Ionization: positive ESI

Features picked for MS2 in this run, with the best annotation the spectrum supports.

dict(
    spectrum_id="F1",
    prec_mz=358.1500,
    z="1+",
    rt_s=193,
    peakList={87.0440: (29, "C4H7O2+"), 89.0596: (60, "C4H9O2+"), 103.0388: (100, "C4H7O3+"), 103.0750: (5, "C5H11O2+"), 131.0701: (12, "C6H11O3+"), 133.0857: 46, 147.0649: (13, "C6H11O4+"), 175.0962: (8, "C8H15O4+"), 177.1118: (10, "C8H17O4+"), 189.0907: (4, "C12H13O2+"), 191.0909: (6, "C8H15O5+"), 203.1056: (4, "C13H15O2+"), 207.1223: (6, "C9H19O5+"), 231.1014: (6, "C14H15O3+"), 235.1174: (6, "C10H19O6+"), 249.1112: (4, "C14H17O4+"), 259.0959: (10, "C15H15O4+ (loss of CH9NO4)"), 277.1063: (13, "C15H17O5+ (loss of CH7NO3)"), 287.0905: (5, "C16H15O5+ (loss of H9NO3)"), 287.1268: 4, 295.1169: (9, "C15H19O6+ (loss of CH5NO2)"), 305.1008: (16, "C16H17O6+ (loss of 2 H2O + NH3)"), 305.1374: 7, 323.0751: 4, 323.1118: (23, "C16H19O7+ (loss of H2O + NH3)"), 323.1484: 7, 341.1230: (12, "C16H21O8+ (loss of NH3)"), 341.1802: 22}
)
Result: Likely formula C16H20O8 ([M+NH4]+, ion C16H24NO8+).

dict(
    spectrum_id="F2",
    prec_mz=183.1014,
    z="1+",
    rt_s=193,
    peakList={81.0708: 24, 91.0540: (11, "C7H7+ (loss of C3H8O3)"), 93.0697: (34, "C7H9+ (loss of C3H6O3)"), 95.0489: (21, "C6H7O+ (loss of C4H8O2)"), 95.0853: (54, "C7H11+ (loss of C3H4O3)"), 97.0646: (28, "C6H9O+ (loss of C4H6O2)"), 99.0438: (78, "C5H7O2+ (loss of C5H8O)"), 105.0696: (11, "C8H9+ (loss of C2H6O3)"), 109.0646: (27, "C7H9O+ (loss of C3H6O2)"), 109.1010: (31, "C8H13+ (loss of C2H2O3)"), 113.9634: 47, 119.0853: (42, "C9H11+ (loss of CH2O2 + H2O)"), 123.0438: (13, "C7H7O2+ (loss of C3H8O)"), 123.0802: 86, 125.0595: (57, "C7H9O2+ (loss of C3H6O)"), 127.0751: (18, "C7H11O2+ (loss of C3H4O)"), 131.9740: 21, 137.0596: (33, "C8H9O2+ (loss of C2H6O)"), 137.0958: (80, "C9H13O+ (loss of CH2O2)"), 141.0908: (13, "C8H13O2+ (loss of C2H2O)"), 141.9585: 13, 147.0801: (31, "C10H11O+ (loss of 2 H2O)"), 155.0701: (12, "C8H11O3+ (loss of C2H4)"), 155.1063: (27, "C9H15O2+ (loss of CO)"), 159.9688: 16, 165.0541: 26, 165.0906: (100, "C10H13O2+ (loss of H2O)"), 183.1006: (74, "C10H15O3+ (precursor)")}
)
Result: Composition C10H15O3+; not identified further.

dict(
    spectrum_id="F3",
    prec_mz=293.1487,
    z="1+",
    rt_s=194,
    peakList={95.0488: (3, "C6H7O+"), 107.0853: (3, "C8H11+"), 109.0647: (3, "C7H9O+"), 122.0597: (2, "C7H8NO+"), 124.0755: (4, "C7H10NO+"), 138.0909: (3, "C8H12NO+"), 147.0914: (7, "C9H11N2+"), 152.0700: (4, "C8H10NO2+"), 159.0802: (3, "C11H11O+"), 173.0952: (3, "C12H13O+"), 187.1102: 2, 201.0890: 3, 229.1329: (3, "C14H17N2O+ (loss of CH2O2 + H2O)"), 230.1173: (2, "C14H16NO2+ (loss of CH5NO2)"), 231.1490: (5, "C14H19N2O+ (loss of CH2O3)"), 232.1330: (2, "C14H18NO2+ (loss of CH3NO2)"), 233.1299: 3, 243.1122: (7, "C14H15N2O2+ (loss of CH6O2)"), 247.1450: 6, 248.1276: (5, "C14H18NO3+ (loss of CH3NO)"), 249.1590: (2, "C14H21N2O2+ (loss of CO2)"), 257.1263: 4, 258.1095: 4, 261.1227: (7, "C14H17N2O3+ (loss of CH4O)"), 275.1011: 8, 275.1382: (38, "C15H19N2O3+ (loss of H2O)"), 276.1222: (5, "C15H18NO4+ (loss of NH3)"), 293.1494: (100, "C15H21N2O4+ (precursor)")}
)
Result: Composition C15H21N2O4+; not identified further.

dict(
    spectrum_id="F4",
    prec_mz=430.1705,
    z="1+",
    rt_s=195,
    peakList={215.1068: (18, "C14H15O2+"), 229.0862: (16, "C14H13O3+"), 243.1013: 18, 257.1169: (16, "C16H17O3+"), 269.1172: (17, "C17H17O3+"), 271.0958: (17, "C16H15O4+"), 285.1114: (30, "C17H17O4+"), 287.1271: (20, "C17H19O4+"), 289.1060: (22, "C16H17O5+"), 303.1216: (31, "C17H19O5+"), 313.1060: (32, "C18H17O5+"), 313.1424: 18, 321.1330: (16, "C17H21O6+"), 331.1171: (65, "C18H19O6+ (loss of CH9NO4)"), 331.1536: 17, 335.1122: (20, "C17H19O7+ (loss of C2H9NO3)"), 349.0904: (30, "C17H17O8+ (loss of C2H11NO2)"), 349.1280: (68, "C18H21O7+ (loss of CH7NO3)"), 359.1120: (43, "C19H19O7+ (loss of H9NO3)"), 359.1489: 24, 367.0947: 20, 367.1414: 31, 377.0843: 21, 377.1224: (87, "C19H21O8+ (loss of 2 H2O + NH3)"), 377.1610: 21, 395.0937: 21, 395.1333: (100, "C19H23O9+ (loss of H2O + NH3)"), 413.1488: 29}
)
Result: Likely formula C19H24O10 ([M+NH4]+, ion C19H28NO10+).

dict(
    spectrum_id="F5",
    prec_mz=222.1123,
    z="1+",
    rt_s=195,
    peakList={81.0699: 2, 115.0751: (9, "C6H11O2+"), 120.0806: (5, "C8H10N+"), 131.0700: 3, 147.0675: 2, 148.0750: 2, 150.0912: 2, 151.1115: 2, 160.0750: 2, 161.0832: 7, 162.0544: 3, 163.0749: 2, 166.0858: 3, 169.1219: 2, 175.0625: 2, 176.0700: (5, "C10H10NO2+ (loss of C2H6O)"), 176.1062: (16, "C11H14NO+ (loss of CH2O2)"), 176.1424: 3, 178.0847: 2, 187.1324: 3, 189.0777: 2, 194.0807: 2, 194.1169: 3, 204.0645: 7, 204.1015: (100, "C12H14NO2+ (loss of H2O)"), 204.1362: 10, 205.0489: 3, 222.1110: (49, "C12H16NO3+ (precursor)")}
)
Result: Likely formula C12H15NO3 ([M+H]+, ion C12H16NO3+).

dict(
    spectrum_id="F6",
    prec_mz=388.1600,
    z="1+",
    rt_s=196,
    peakList={79.0543: 4, 87.0440: (4, "C4H7O2+"), 89.0596: (100, "C4H9O2+"), 133.0856: 67, 177.1118: (20, "C8H17O4+"), 221.1412: 3, 243.1010: 3, 245.1167: 3, 261.1117: 4, 271.1009: 3, 283.1799: 4, 289.1118: 7, 307.0859: 3, 307.1228: 8, 317.1077: 5, 317.1438: 4, 325.1348: 5, 327.2082: 3, 335.0794: 3, 335.1189: 10, 335.1543: 5, 353.0903: 3, 353.1307: 12, 353.1642: 3, 370.1869: 8, 371.1426: 5, 371.1845: 3, 371.2370: 24}
)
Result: Likely formula C17H22O9 ([M+NH4]+, ion C17H26NO9+).

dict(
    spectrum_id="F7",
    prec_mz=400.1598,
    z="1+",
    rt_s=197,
    peakList={87.0439: (25, "C4H7O2+"), 99.0438: (19, "C5H7O2+"), 103.0387: (28, "C4H7O3+"), 227.1062: (16, "C15H15O2+"), 229.1216: (18, "C15H17O2+"), 245.1167: (15, "C15H17O3+"), 255.1010: (20, "C16H15O3+"), 257.1165: (18, "C16H17O3+"), 259.0959: (18, "C15H15O4+"), 273.1112: (31, "C16H17O4+"), 275.1271: (18, "C16H19O4+"), 283.0955: (18, "C17H15O4+"), 283.1320: 17, 291.1218: (19, "C16H19O5+"), 301.1060: (47, "C17H17O5+ (loss of CH9NO4)"), 301.1424: 23, 319.0799: (16, "C16H15O7+ (loss of C2H11NO2)"), 319.1169: (58, "C17H19O6+ (loss of CH7NO3)"), 329.1009: (29, "C18H17O6+ (loss of H9NO3)"), 329.1377: 23, 337.1273: (38, "C17H21O7+ (loss of CH5NO2)"), 347.1120: (72, "C18H19O7+ (loss of 2 H2O + NH3)"), 347.1486: 33, 365.0849: 22, 365.1227: (100, "C18H21O8+ (loss of H2O + NH3)"), 365.1597: 24, 383.1333: (49, "C18H23O9+ (loss of NH3)"), 400.1566: (21, "C18H26NO9+ (precursor)")}
)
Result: Composition C18H26NO9+; not identified further.

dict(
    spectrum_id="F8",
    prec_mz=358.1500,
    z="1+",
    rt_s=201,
    peakList={87.0439: (28, "C4H7O2+"), 89.0595: (59, "C4H9O2+"), 103.0387: (100, "C4H7O3+"), 103.0750: (5, "C5H11O2+"), 107.0700: 4, 121.0856: 4, 131.0699: (13, "C6H11O3+"), 133.0856: 50, 147.0648: (13, "C6H11O4+"), 163.0962: 4, 175.0965: (8, "C8H15O4+"), 177.1117: (11, "C8H17O4+"), 191.0908: (6, "C8H15O5+"), 207.1218: (8, "C9H19O5+"), 231.1009: 4, 235.1163: (7, "C10H19O6+"), 249.1115: 3, 259.0958: (5, "C15H15O4+ (loss of CH9NO4)"), 277.1062: (8, "C15H17O5+ (loss of CH7NO3)"), 295.1166: (6, "C15H19O6+ (loss of CH5NO2)"), 295.1754: 4, 305.1007: (7, "C16H17O6+ (loss of 2 H2O + NH3)"), 305.1371: 5, 313.1844: 4, 323.1120: (13, "C16H19O7+ (loss of H2O + NH3)"), 323.1478: 3, 341.1227: (7, "C16H21O8+ (loss of NH3)"), 341.1800: 27}
)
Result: Likely formula C16H20O8 ([M+NH4]+, ion C16H24NO8+).

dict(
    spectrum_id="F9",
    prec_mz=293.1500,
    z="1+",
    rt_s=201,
    peakList={124.0755: (4, "C7H10NO+"), 131.0854: (2, "C10H11+"), 136.0755: (2, "C8H10NO+"), 138.0550: (2, "C7H8NO2+"), 138.0908: (3, "C8H12NO+"), 150.0905: (3, "C9H12NO+"), 159.0803: (2, "C11H11O+"), 173.0954: (2, "C12H13O+"), 187.1103: 3, 201.0888: 2, 202.1231: (2, "C13H16NO+ (loss of C2H5NO3)"), 229.0498: 2, 229.1353: 6, 230.1167: (3, "C14H16NO2+ (loss of CH5NO2)"), 231.1499: 2, 233.1304: 4, 243.1122: (9, "C14H15N2O2+ (loss of CH6O2)"), 247.0983: 3, 247.1449: 7, 248.1273: (4, "C14H18NO3+ (loss of CH3NO)"), 249.1603: 2, 257.1269: 6, 258.1118: (7, "C15H16NO3+ (loss of H2O + NH3)"), 261.1227: (9, "C14H17N2O3+ (loss of CH4O)"), 275.1015: 7, 275.1381: (54, "C15H19N2O3+ (loss of H2O)"), 276.1221: (6, "C15H18NO4+ (loss of NH3)"), 293.1492: (100, "C15H21N2O4+ (precursor)")}
)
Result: Composition C15H21N2O4+; not identified further.

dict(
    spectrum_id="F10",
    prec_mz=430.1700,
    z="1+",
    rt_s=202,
    peakList={87.0439: (19, "C4H7O2+"), 103.0388: (18, "C4H7O3+"), 215.1061: (21, "C14H15O2+"), 243.1015: 23, 271.0958: (18, "C16H15O4+"), 285.1112: (34, "C17H17O4+"), 287.1269: (20, "C17H19O4+"), 289.1060: (21, "C16H17O5+"), 303.1213: (35, "C17H19O5+"), 313.1055: (30, "C18H17O5+"), 313.1427: 19, 317.1006: (18, "C17H17O6+"), 321.1321: (19, "C17H21O6+"), 331.1168: (61, "C18H19O6+ (loss of CH9NO4)"), 331.1527: 21, 332.1854: 22, 335.1114: (21, "C17H19O7+ (loss of C2H9NO3)"), 349.0900: 25, 349.1279: (65, "C18H21O7+ (loss of CH7NO3)"), 359.1117: (48, "C19H19O7+ (loss of H9NO3)"), 359.1492: 21, 367.0938: 18, 367.1398: 39, 377.1222: (91, "C19H21O8+ (loss of 2 H2O + NH3)"), 377.1605: 27, 395.0933: 23, 395.1329: (100, "C19H23O9+ (loss of H2O + NH3)"), 413.1456: 26}
)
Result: Likely formula C19H24O10 ([M+NH4]+, ion C19H28NO10+).

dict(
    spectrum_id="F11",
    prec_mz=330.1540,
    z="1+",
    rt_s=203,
    peakList={135.0800: 12, 161.0956: (16, "C11H13O+"), 175.0750: (12, "C11H11O2+"), 177.0906: (14, "C11H13O2+"), 189.0906: (24, "C12H13O2+"), 203.1062: (27, "C13H15O2+"), 205.1217: (13, "C13H17O2+"), 207.1010: (16, "C12H15O3+"), 217.0858: (13, "C13H13O3+"), 221.0812: (13, "C12H13O4+"), 221.1169: (17, "C13H17O3+"), 231.1012: (43, "C14H15O3+ (loss of CH9NO4)"), 233.1161: (13, "C14H17O3+ (loss of CH7NO4)"), 235.0962: (19, "C13H15O4+ (loss of C2H9NO3)"), 249.0751: (20, "C13H13O5+ (loss of C2H11NO2)"), 249.1116: (62, "C14H17O4+ (loss of CH7NO3)"), 259.0958: (26, "C15H15O4+ (loss of H9NO3)"), 259.1317: 13, 267.0858: (18, "C13H15O6+ (loss of C2H9NO)"), 267.1219: (32, "C14H19O5+ (loss of CH5NO2)"), 277.0704: 14, 277.1061: (66, "C15H17O5+ (loss of 2 H2O + NH3)"), 277.1421: 21, 295.0805: 31, 295.1166: (100, "C15H19O6+ (loss of H2O + NH3)"), 295.1521: 18, 313.0902: 20, 313.1270: (50, "C15H21O7+ (loss of NH3)")}
)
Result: Likely formula C15H20O7 ([M+NH4]+, ion C15H24NO7+).

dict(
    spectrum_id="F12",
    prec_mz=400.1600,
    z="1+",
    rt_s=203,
    peakList={87.0440: (64, "C4H7O2+"), 89.0596: (16, "C4H9O2+"), 99.0439: (20, "C5H7O2+"), 103.0388: (100, "C4H7O3+"), 111.0440: (16, "C6H7O2+"), 147.0649: (19, "C6H11O4+"), 227.1068: (16, "C15H15O2+"), 229.1218: (16, "C15H17O2+"), 245.1165: (15, "C15H17O3+"), 255.1013: (18, "C16H15O3+"), 257.1158: (15, "C16H17O3+"), 259.0959: (17, "C15H15O4+"), 273.1115: (28, "C16H17O4+"), 279.1441: (19, "C12H23O7+"), 283.0956: (16, "C17H15O4+"), 291.1214: (15, "C16H19O5+"), 301.1061: (46, "C17H17O5+ (loss of CH9NO4)"), 301.1424: 24, 319.1171: (65, "C17H19O6+ (loss of CH7NO3)"), 319.1532: 16, 329.1009: (30, "C18H17O6+ (loss of H9NO3)"), 329.1380: 22, 337.1277: (40, "C17H21O7+ (loss of CH5NO2)"), 347.1120: (71, "C18H19O7+ (loss of 2 H2O + NH3)"), 347.1491: 37, 365.1224: (97, "C18H21O8+ (loss of H2O + NH3)"), 365.1605: 28, 383.1327: (47, "C18H23O9+ (loss of NH3)")}
)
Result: Likely formula C18H22O9 ([M+NH4]+, ion C18H26NO9+).

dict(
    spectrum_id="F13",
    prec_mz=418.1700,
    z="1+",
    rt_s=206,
    peakList={87.0439: (100, "C4H7O2+"), 89.0596: (33, "C4H9O2+"), 99.0438: (27, "C5H7O2+"), 103.0387: (86, "C4H7O3+"), 131.0700: (21, "C6H11O3+"), 133.0857: 23, 231.1014: 24, 245.1165: (23, "C15H17O3+"), 259.0953: (22, "C15H15O4+"), 273.1114: (32, "C16H17O4+"), 277.1063: (26, "C15H17O5+"), 291.1219: (30, "C16H19O5+"), 301.1061: (43, "C17H17O5+"), 319.0800: (20, "C16H15O7+ (loss of C2H13NO3)"), 319.1166: (71, "C17H19O6+ (loss of CH9NO4)"), 323.1111: (24, "C16H19O7+ (loss of C2H9NO3)"), 329.1052: 18, 337.0903: (25, "C16H17O8+ (loss of C2H11NO2)"), 337.1270: (74, "C17H21O7+ (loss of CH7NO3)"), 347.1117: (61, "C18H19O7+ (loss of H9NO3)"), 347.1489: 32, 355.1390: (29, "C17H23O8+ (loss of CH5NO2)"), 365.0848: 20, 365.1218: (97, "C18H21O8+ (loss of 2 H2O + NH3)"), 365.1601: 27, 383.0947: 28, 383.1325: (80, "C18H23O9+ (loss of H2O + NH3)"), 418.1717: (23, "C18H28NO10+ (precursor)")}
)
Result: Likely formula C18H24O10 ([M+NH4]+, ion C18H28NO10+).

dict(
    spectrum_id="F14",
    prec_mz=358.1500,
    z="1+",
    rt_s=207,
    peakList={89.0595: (20, "C4H9O2+"), 133.0856: 13, 161.0958: (13, "C11H13O+"), 173.0957: (14, "C12H13O+"), 187.1116: (12, "C13H15O+"), 189.0905: (16, "C12H13O2+"), 203.1061: (17, "C13H15O2+"), 215.1064: (14, "C14H15O2+"), 217.0862: (15, "C13H13O3+"), 231.1010: (26, "C14H15O3+"), 233.1170: (13, "C14H17O3+"), 235.0965: (14, "C13H15O4+"), 245.0801: (12, "C14H13O4+"), 249.1110: (23, "C14H17O4+"), 259.0960: (34, "C15H15O4+ (loss of CH9NO4)"), 259.1321: 23, 263.0906: (15, "C14H15O5+ (loss of C2H9NO3)"), 277.1062: (58, "C15H17O5+ (loss of CH7NO3)"), 277.1421: 17, 287.0910: (20, "C16H15O5+ (loss of H9NO3)"), 287.1268: 20, 295.1167: (40, "C15H19O6+ (loss of CH5NO2)"), 305.1009: (57, "C16H17O6+ (loss of 2 H2O + NH3)"), 305.1374: 37, 323.1118: (100, "C16H19O7+ (loss of H2O + NH3)"), 323.1483: 35, 341.1222: (54, "C16H21O8+ (loss of NH3)"), 341.1588: 13}
)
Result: Likely formula C16H20O8 ([M+NH4]+, ion C16H24NO8+).

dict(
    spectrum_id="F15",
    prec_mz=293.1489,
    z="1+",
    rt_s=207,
    peakList={93.0698: 2, 95.0491: 2, 105.0696: 2, 109.0646: 2, 124.0753: 2, 135.0799: 2, 138.0906: 2, 145.1005: 2, 152.0703: 2, 159.0800: 2, 159.1161: 2, 173.0948: 2, 187.1099: 2, 201.0877: 2, 229.0832: 2, 229.1353: 6, 230.1175: 2, 247.0978: 2, 247.1433: (9, "C14H19N2O2+ (loss of CH2O2)"), 248.1274: (5, "C14H18NO3+ (loss of CH3NO)"), 249.1600: 2, 257.1266: 4, 258.1108: 2, 261.1231: 2, 275.1021: 4, 275.1382: (75, "C15H19N2O3+ (loss of H2O)"), 276.1222: (3, "C15H18NO4+ (loss of NH3)"), 293.1490: (100, "C15H21N2O4+ (precursor)")}
)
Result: Composition C15H21N2O4+; not identified further.

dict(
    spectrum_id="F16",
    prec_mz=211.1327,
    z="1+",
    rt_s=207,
    peakList={81.0699: (16, "C6H9+"), 91.0540: (8, "C7H7+"), 93.0697: (23, "C7H9+"), 95.0489: (37, "C6H7O+"), 95.0853: (24, "C7H11+"), 99.0438: (100, "C5H7O2+"), 101.0417: 11, 105.0697: (15, "C8H9+"), 107.0853: (19, "C8H11+"), 109.0646: (34, "C7H9O+"), 109.1009: (11, "C8H13+"), 119.0853: (21, "C9H11+ (loss of C3H8O3)"), 121.1009: 14, 123.0801: 24, 129.0730: 9, 133.1008: 18, 135.0801: 38, 147.0801: (25, "C10H11O+ (loss of C2H8O2)"), 151.0751: (23, "C9H11O2+ (loss of C3H8O)"), 151.1114: (16, "C10H15O+ (loss of C2H4O2)"), 153.0906: (17, "C9H13O2+ (loss of C3H6O)"), 165.0544: 8, 165.0906: (41, "C10H13O2+ (loss of C2H6O)"), 169.1219: (28, "C10H17O2+ (loss of C2H2O)"), 175.0745: 11, 175.1111: (13, "C12H15O+ (loss of 2 H2O)"), 193.0851: 27, 193.1200: 12}
)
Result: Composition C12H19O3+; not identified further.

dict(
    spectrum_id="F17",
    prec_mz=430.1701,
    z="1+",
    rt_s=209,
    peakList={87.0439: (22, "C4H7O2+"), 99.0437: (18, "C5H7O2+"), 241.1226: (18, "C16H17O2+"), 243.1010: 21, 257.1168: (18, "C16H17O3+"), 261.1119: (18, "C15H17O4+"), 285.1114: (30, "C17H17O4+"), 287.1268: (18, "C17H19O4+"), 289.1067: (19, "C16H17O5+"), 303.1219: (38, "C17H19O5+"), 313.1056: (27, "C18H17O5+"), 313.1423: 18, 317.1014: (16, "C17H17O6+"), 321.1327: (17, "C17H21O6+"), 331.1168: (59, "C18H19O6+ (loss of CH9NO4)"), 331.1534: 23, 335.1117: (17, "C17H19O7+ (loss of C2H9NO3)"), 349.0902: (25, "C17H17O8+ (loss of C2H11NO2)"), 349.1280: (68, "C18H21O7+ (loss of CH7NO3)"), 359.1117: (45, "C19H19O7+ (loss of H9NO3)"), 359.1494: 26, 367.1002: 17, 367.1387: (34, "C18H23O8+ (loss of CH5NO2)"), 377.1222: (94, "C19H21O8+ (loss of 2 H2O + NH3)"), 377.1609: 27, 395.0937: 17, 395.1331: (100, "C19H23O9+ (loss of H2O + NH3)"), 413.1462: 37}
)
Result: Likely formula C19H24O10 ([M+NH4]+, ion C19H28NO10+).

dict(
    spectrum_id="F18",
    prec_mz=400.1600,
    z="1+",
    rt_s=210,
    peakList={99.0439: (24, "C5H7O2+"), 125.0595: (15, "C7H9O2+"), 157.0858: (14, "C8H13O3+"), 215.1066: (14, "C14H15O2+"), 227.1069: (17, "C15H15O2+"), 229.1219: (18, "C15H17O2+"), 231.1008: (14, "C14H15O3+"), 255.1010: (16, "C16H15O3+"), 257.1165: (18, "C16H17O3+"), 259.0962: (16, "C15H15O4+"), 273.1113: (31, "C16H17O4+"), 275.1270: (15, "C16H19O4+"), 283.1319: 15, 291.1218: (23, "C16H19O5+"), 301.1062: (41, "C17H17O5+ (loss of CH9NO4)"), 301.1422: 26, 305.1008: (14, "C16H17O6+ (loss of C2H9NO3)"), 319.1167: (58, "C17H19O6+ (loss of CH7NO3)"), 319.1533: 16, 329.1006: (22, "C18H17O6+ (loss of H9NO3)"), 329.1379: 28, 337.1273: (43, "C17H21O7+ (loss of CH5NO2)"), 347.1118: (65, "C18H19O7+ (loss of 2 H2O + NH3)"), 347.1489: 46, 365.1223: (100, "C18H21O8+ (loss of H2O + NH3)"), 365.1601: 30, 383.1315: 47, 400.1548: (15, "C18H26NO9+ (precursor)")}
)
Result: Likely formula C18H22O9 ([M+NH4]+, ion C18H26NO9+).

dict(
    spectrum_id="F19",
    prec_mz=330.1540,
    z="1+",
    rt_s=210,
    peakList={109.0646: (12, "C7H9O+"), 161.0957: (17, "C11H13O+"), 177.0902: (14, "C11H13O2+"), 189.0907: (21, "C12H13O2+"), 196.1690: (11, "C12H22NO+"), 197.1726: 33, 203.1062: (27, "C13H15O2+"), 207.1009: (15, "C12H15O3+"), 217.0857: (13, "C13H13O3+"), 221.1168: (13, "C13H17O3+"), 231.1013: (40, "C14H15O3+ (loss of CH9NO4)"), 233.1165: (12, "C14H17O3+ (loss of CH7NO4)"), 235.0959: (16, "C13H15O4+ (loss of C2H9NO3)"), 249.0752: (16, "C13H13O5+ (loss of C2H11NO2)"), 249.1117: (54, "C14H17O4+ (loss of CH7NO3)"), 259.0960: (26, "C15H15O4+ (loss of H9NO3)"), 259.1319: 12, 267.0860: (13, "C13H15O6+ (loss of C2H9NO)"), 267.1220: (32, "C14H19O5+ (loss of CH5NO2)"), 277.0705: 14, 277.1062: (69, "C15H17O5+ (loss of 2 H2O + NH3)"), 277.1423: 22, 295.0806: 27, 295.1166: (100, "C15H19O6+ (loss of H2O + NH3)"), 295.1526: 14, 298.1824: 26, 313.0903: 15, 313.1273: (50, "C15H21O7+ (loss of NH3)")}
)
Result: Likely formula C15H20O7 ([M+NH4]+, ion C15H24NO7+).

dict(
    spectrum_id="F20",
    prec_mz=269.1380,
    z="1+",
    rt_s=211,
    peakList={93.0697: (40, "C7H9+"), 95.0489: (46, "C6H7O+"), 97.0646: (57, "C6H9O+"), 99.0438: (40, "C5H7O2+"), 105.0697: (39, "C8H9+"), 107.0853: (41, "C8H11+"), 109.0645: (60, "C7H9O+"), 119.0852: (52, "C9H11+"), 123.0802: 57, 125.0595: (42, "C7H9O2+"), 135.0800: 62, 145.1009: 48, 149.0958: (51, "C10H13O+"), 163.0751: (58, "C10H11O2+"), 163.1114: (42, "C11H15O+"), 173.0957: (38, "C12H13O+ (loss of C2H8O4)"), 177.0905: (74, "C11H13O2+ (loss of C3H8O3)"), 187.1110: (50, "C13H15O+ (loss of CH6O4)"), 191.1062: (54, "C12H15O2+ (loss of C2H6O3)"), 205.0853: (100, "C12H13O3+ (loss of C2H8O2)"), 205.1214: (65, "C13H17O2+ (loss of CH2O2 + H2O)"), 215.1063: (42, "C14H15O2+ (loss of 3 H2O)"), 223.0956: (100, "C12H15O4+ (loss of C2H6O)"), 233.1163: (94, "C14H17O3+ (loss of 2 H2O)"), 251.0902: 57, 251.1283: (71, "C14H19O4+ (loss of H2O)"), 252.1217: 71, 269.1357: (48, "C14H21O5+ (precursor)")}
)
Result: Composition C14H21O5+; not identified further.

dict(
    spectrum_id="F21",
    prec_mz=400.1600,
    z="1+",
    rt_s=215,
    peakList={99.0439: (14, "C5H7O2+"), 215.1062: (14, "C14H15O2+"), 227.1065: (14, "C15H15O2+"), 229.1218: (16, "C15H17O2+"), 231.1011: (18, "C14H15O3+"), 245.1167: (15, "C15H17O3+"), 255.1012: (17, "C16H15O3+"), 257.1169: (16, "C16H17O3+"), 259.0959: (15, "C15H15O4+"), 273.1116: (33, "C16H17O4+"), 275.1273: (14, "C16H19O4+"), 277.1068: (14, "C15H17O5+"), 283.1322: 17, 291.1220: (17, "C16H19O5+"), 301.1062: (39, "C17H17O5+ (loss of CH9NO4)"), 301.1427: 26, 319.1172: (56, "C17H19O6+ (loss of CH7NO3)"), 319.1534: 19, 329.1012: (27, "C18H17O6+ (loss of H9NO3)"), 329.1380: 25, 337.1278: (36, "C17H21O7+ (loss of CH5NO2)"), 347.1120: (57, "C18H19O7+ (loss of 2 H2O + NH3)"), 347.1494: 40, 365.0853: 14, 365.1227: (100, "C18H21O8+ (loss of H2O + NH3)"), 365.1606: 30, 383.1317: 53, 400.1545: 19}
)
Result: Likely formula C18H22O9 ([M+NH4]+, ion C18H26NO9+).

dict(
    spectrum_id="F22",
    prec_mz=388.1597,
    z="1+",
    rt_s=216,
    peakList={89.0596: (51, "C4H9O2+"), 133.0858: 36, 201.0907: (16, "C13H13O2+"), 215.1062: (20, "C14H15O2+"), 219.1014: (17, "C13H15O3+"), 243.1015: (26, "C15H15O3+"), 245.1171: (19, "C15H17O3+"), 247.0958: (19, "C14H15O4+"), 261.1117: (34, "C15H17O4+"), 265.1065: (17, "C14H17O5+"), 271.0960: (22, "C16H15O4+"), 271.1322: 21, 279.1223: (21, "C15H19O5+"), 289.1064: (47, "C16H17O5+ (loss of CH9NO4)"), 289.1421: 23, 293.1014: (17, "C15H17O6+ (loss of C2H9NO3)"), 307.1168: (72, "C16H19O6+ (loss of CH7NO3)"), 307.1531: 17, 317.1010: (36, "C17H17O6+ (loss of H9NO3)"), 317.1377: 33, 325.1275: (42, "C16H21O7+ (loss of CH5NO2)"), 335.1116: (80, "C17H19O7+ (loss of 2 H2O + NH3)"), 335.1485: 42, 353.1227: (100, "C17H21O8+ (loss of H2O + NH3)"), 353.1598: 30, 370.1768: 18, 371.1332: (37, "C17H23O9+ (loss of NH3)"), 388.1636: (28, "C17H26NO9+ (precursor)")}
)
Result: Likely formula C17H22O9 ([M+NH4]+, ion C17H26NO9+). Class: Prenol lipids.
